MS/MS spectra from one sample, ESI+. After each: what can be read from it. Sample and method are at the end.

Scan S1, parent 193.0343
strong (>30%): 129.018 [C5H5O4+ loss of CH2O2 + H2O] 157.013 [C6H5O5+ loss of 2 H2O] 147.029 [C5H7O5+ loss of CH2O2] 139.003 175.024 [C6H7O6+ loss of H2O]
medium (5-30%): 111.008 [C5H3O3+ loss of CH6O4]
weak (<5%): 68.997
Assignment: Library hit: Citric acid; C6H8O7; [M+H]+; C(=O)(O)CC(O)(CC(=O)O)C(=O)O. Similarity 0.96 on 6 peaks.

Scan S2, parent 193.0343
strong (>30%): 129.018 [C5H5O4+ loss of CH2O2 + H2O] 157.013 [C6H5O5+ loss of 2 H2O] 147.029 [C5H7O5+ loss of CH2O2] 139.003
medium (5-30%): 175.024 [C6H7O6+ loss of H2O]
Assignment: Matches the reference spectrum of Citric acid. Formula C6H8O7, ion [M+H]+, structure OC(=O)CC(O)(CC(=O)O)C(=O)O. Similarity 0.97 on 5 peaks.

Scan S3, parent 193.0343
strong (>30%): 129.018 [C5H5O4+ loss of CH2O2 + H2O] 147.029 [C5H7O5+ loss of CH2O2] 139.003 157.013 [C6H5O5+ loss of 2 H2O] 175.024 [C6H7O6+ loss of H2O]
Assignment: [M+H]+, C6H8O7, O=C(O)CC(O)(CC(=O)O)C(=O)O, Citric acid [level 2]. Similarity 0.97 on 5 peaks.

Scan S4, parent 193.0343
strong (>30%): 129.018 [C5H5O4+ loss of CH2O2 + H2O] 147.029 [C5H7O5+ loss of CH2O2] 139.003 157.013 [C6H5O5+ loss of 2 H2O] 175.024 [C6H7O6+ loss of H2O]
medium (5-30%): 170.065
Assignment: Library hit: Citric acid; C6H8O7; [M+H]+; O=C(O)CC(O)(CC(=O)O)C(=O)O. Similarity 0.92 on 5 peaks.

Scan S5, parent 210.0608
strong (>30%): 175.024 [C6H7O6+ loss of H2O + NH3] 129.018 [C5H5O4+ loss of CH7NO3] 147.029 [C5H7O5+ loss of CH5NO2] 193.034 [C6H9O7+ loss of NH3] 157.013 [C6H5O5+ loss of 2 H2O + NH3]
medium (5-30%): 139.003 210.059 [C6H12NO7+ (precursor)]
Assignment: Citric acid, C6H8O7, [M+NH4]+, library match (level 2). SMILES O=C(O)CC(O)(CC(=O)O)C(=O)O Stereochemistry is not determined. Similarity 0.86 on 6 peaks.

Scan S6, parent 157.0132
strong (>30%): 139.003 111.008 [C5H3O3+ loss of CH2O2] 68.997 [C3HO2+ loss of C3H4O3] 111.055
medium (5-30%): 111.075 157.013 [C6H5O5+ (precursor)] 110.071
Assignment: Ion formula C6H5O5+; adduct and structure open. May be an in-source fragment. Estimated probability 1.00.

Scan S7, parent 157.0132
strong (>30%): 111.008 [C5H3O3+ loss of CH2O2] 139.003 68.997 [C3HO2+ loss of C3H4O3] 111.055 111.075
medium (5-30%): 157.013 [C6H5O5+ (precursor)] 110.071
Assignment: Ion formula C6H5O5+; adduct and structure open. May be an in-source fragment. Estimated probability 1.00.

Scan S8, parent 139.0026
strong (>30%): 111.008 [C5H3O3+ loss of CO] 139.003 [C6H3O4+ (precursor)] 68.997 [C3HO2+ loss of C3H2O2]
weak (<5%): 129.018
Assignment: Ion formula C6H3O4+; adduct and structure open. May be an in-source fragment. Estimated probability 1.00.

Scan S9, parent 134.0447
strong (>30%): 74.024 [C2H4NO2+ loss of C2H4O2] 88.039 [C3H6NO2+ loss of CH2O2]
medium (5-30%): 86.096 134.045 [C4H8NO4+ (precursor)] 116.035 [C4H6NO3+ loss of H2O] 46.029 [CH4NO+ loss of C3H4O3] 87.100 43.018 [C2H3O+ loss of C2H5NO3] 88.103 70.029 [C3H4NO+ loss of CH2O2 + H2O]
Assignment: [M+H]+ of Aspartic acid (C4H7NO4); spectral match. NC(CC(=O)O)C(=O)O. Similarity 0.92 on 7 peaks.

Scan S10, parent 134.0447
strong (>30%): 74.024 [C2H4NO2+ loss of C2H4O2] 88.039 [C3H6NO2+ loss of CH2O2]
medium (5-30%): 134.045 [C4H8NO4+ (precursor)] 116.034 [C4H6NO3+ loss of H2O] 46.029 [CH4NO+ loss of C3H4O3] 70.029 [C3H4NO+ loss of CH2O2 + H2O] 43.018 [C2H3O+ loss of C2H5NO3]
Assignment: C4H7NO4, seen as [M+H]+. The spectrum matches Aspartic acid, C(C(=O)O)C(N)C(=O)O (MSI level 2). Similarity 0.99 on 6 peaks.

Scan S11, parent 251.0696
strong (>30%): 84.044 [C4H6NO+] 122.027 [C3H8NO2S+]
medium (5-30%): 130.050 [C5H8NO3+ (*C(=O)CCC(N)C(=O)O)] 251.070 [C8H15N2O5S+ (precursor)] 76.022 [C2H6NS+] 142.032 [C6H8NOS+]
Assignment: gamma-Glutamylcysteine, C8H14N2O5S, [M+H]+, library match (level 2). SMILES NC(CCC(=O)NC(CS)C(=O)O)C(=O)O Regioisomers cannot be ruled out by MS2. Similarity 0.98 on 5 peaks.

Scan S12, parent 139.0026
strong (>30%): 111.008 [C5H3O3+ loss of CO] 68.997 [C3HO2+ loss of C3H2O2] 139.003 [C6H3O4+ (precursor)]
weak (<5%): 129.018
Assignment: Ion formula C6H3O4+; adduct and structure open. May be an in-source fragment. Estimated probability 1.00.

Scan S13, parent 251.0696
strong (>30%): 251.070 [C8H15N2O5S+ (precursor)] 122.027 [C3H8NO2S+] 130.050 [C5H8NO3+ (*C(=O)CCC(N)C(=O)O)] 84.044 [C4H6NO+]
medium (5-30%): 234.043 [C8H12NO5S+ loss of NH3] 188.038 [C7H10NO3S+ loss of CH5NO2]
Assignment: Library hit: gamma-Glutamylcysteine; C8H14N2O5S; [M+H]+; C(CC(N)C(=O)O)C(=O)NC(CS)C(=O)O. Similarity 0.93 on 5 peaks.

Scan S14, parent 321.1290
strong (>30%): 321.130 [C12H21N2O8+ (precursor)] 84.081 [C5H10N+]
medium (5-30%): 147.113 [C6H15N2O2+] 130.086 [C6H12NO2+]
Assignment: C12H21N2O8+; most likely C12H20N2O8 as [M+H]+. No structure assigned. Likely class: Carboxylic acids and derivatives. Estimated probability 1.00.
Possible structures for C12H20N2O8 [M+H]+ (probability): NCCCCC(NC(=O)C(O)(CC(=O)O)CC(=O)O)C(=O)O (in silico) (7%); NCCCCC(NC(=O)CC(O)(CC(=O)O)C(=O)O)C(=O)O (in silico) (5%); NC(CCCCNC(=O)C(O)(CC(=O)O)CC(=O)O)C(=O)O (5%); other (83%)

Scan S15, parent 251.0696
strong (>30%): 84.044 [C4H6NO+] 122.027 [C3H8NO2S+]
medium (5-30%): 130.050 [C5H8NO3+ (*C(=O)CCC(N)C(=O)O)] 251.070 [C8H15N2O5S+ (precursor)] 76.022 [C2H6NS+] 142.032 [C6H8NOS+] 188.038 [C7H10NO3S+ loss of CH5NO2] 234.043 [C8H12NO5S+ loss of NH3] 105.000 [C3H5O2S+] 58.995
weak (<5%): 86.990 [C3H3OS+]
Assignment: [M+H]+, C8H14N2O5S, NC(CCC(=O)NC(CS)C(=O)O)C(=O)O, gamma-Glutamylcysteine [level 2]. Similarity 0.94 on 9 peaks.

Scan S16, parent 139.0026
strong (>30%): 68.997 [C3HO2+ loss of C3H2O2] 111.008 [C5H3O3+ loss of CO]
medium (5-30%): 139.003 [C6H3O4+ (precursor)] 55.018 [C3H3O+ loss of C3O3]
weak (<5%): 77.027
Assignment: Ion formula C6H3O4+; adduct and structure open. May be an in-source fragment. Estimated probability 0.97.

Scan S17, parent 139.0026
strong (>30%): 68.997 [C3HO2+ loss of C3H2O2] 111.008 [C5H3O3+ loss of CO]
medium (5-30%): 139.003 [C6H3O4+ (precursor)] 55.018 [C3H3O+ loss of C3O3] 92.110 77.027
Assignment: Ion formula C6H3O4+; adduct and structure open. May be an in-source fragment. Estimated probability 0.97.

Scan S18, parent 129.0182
strong (>30%): 129.018 [C5H5O4+ (precursor)] 68.997 [C3HO2+ loss of C2H4O2] 43.018 [C2H3O+ loss of C3H2O3]
medium (5-30%): 84.044 87.008 [C3H3O3+ loss of C2H2O] 111.008 [C5H3O3+ loss of H2O] 84.081
Assignment: Ion formula C5H5O4+; adduct and structure open. Estimated probability 0.91.
Possible structures for C5H4O4 [M+H]+ (probability): 4,5-dihydroxypyran-2-one, O=c1cc(O)c(O)co1 (17%); O=c1cc(O)oc(O)c1 (in silico) (16%); 2-methylidene-1,3-dioxane-4,6-dione, C=C1OC(=O)CC(=O)O1 (4%); other (63%)

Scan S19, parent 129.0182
strong (>30%): 129.018 [C5H5O4+ (precursor)] 68.997 [C3HO2+ loss of C2H4O2] 43.018 [C2H3O+ loss of C3H2O3] 84.044
medium (5-30%): 87.008 [C3H3O3+ loss of C2H2O] 84.081
weak (<5%): 111.008 [C5H3O3+ loss of H2O]
Assignment: Ion formula C5H5O4+; adduct and structure open. Estimated probability 0.91.
Possible structures for C5H4O4 [M+H]+ (probability): 4,5-dihydroxypyran-2-one, O=c1cc(O)c(O)co1 (17%); O=c1cc(O)oc(O)c1 (in silico) (16%); 2-methylidene-1,3-dioxane-4,6-dione, C=C1OC(=O)CC(=O)O1 (4%); other (63%)

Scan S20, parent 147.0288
strong (>30%): 129.018 [C5H5O4+ loss of H2O] 147.029 [C5H7O5+ (precursor)]
medium (5-30%): 139.003 130.022
Assignment: Ion formula C5H7O5+; adduct and structure open. May be an in-source fragment. Estimated probability 0.99.

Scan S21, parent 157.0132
strong (>30%): 129.018 [C5H5O4+ loss of CO] 147.029
medium (5-30%): 157.013 [C6H5O5+ (precursor)] 139.003 130.022
weak (<5%): 148.032
Assignment: Ion formula C6H5O5+; adduct and structure open. May be an in-source fragment. Estimated probability 0.99.

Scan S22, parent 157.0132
strong (>30%): 139.003 111.008 [C5H3O3+ loss of CH2O2] 157.014 [C6H5O5+ (precursor)]
medium (5-30%): 111.055 68.997 [C3HO2+ loss of C3H4O3] 111.075
weak (<5%): 110.071
Assignment: Ion formula C6H5O5+; adduct and structure open. May be an in-source fragment. Estimated probability 1.00.
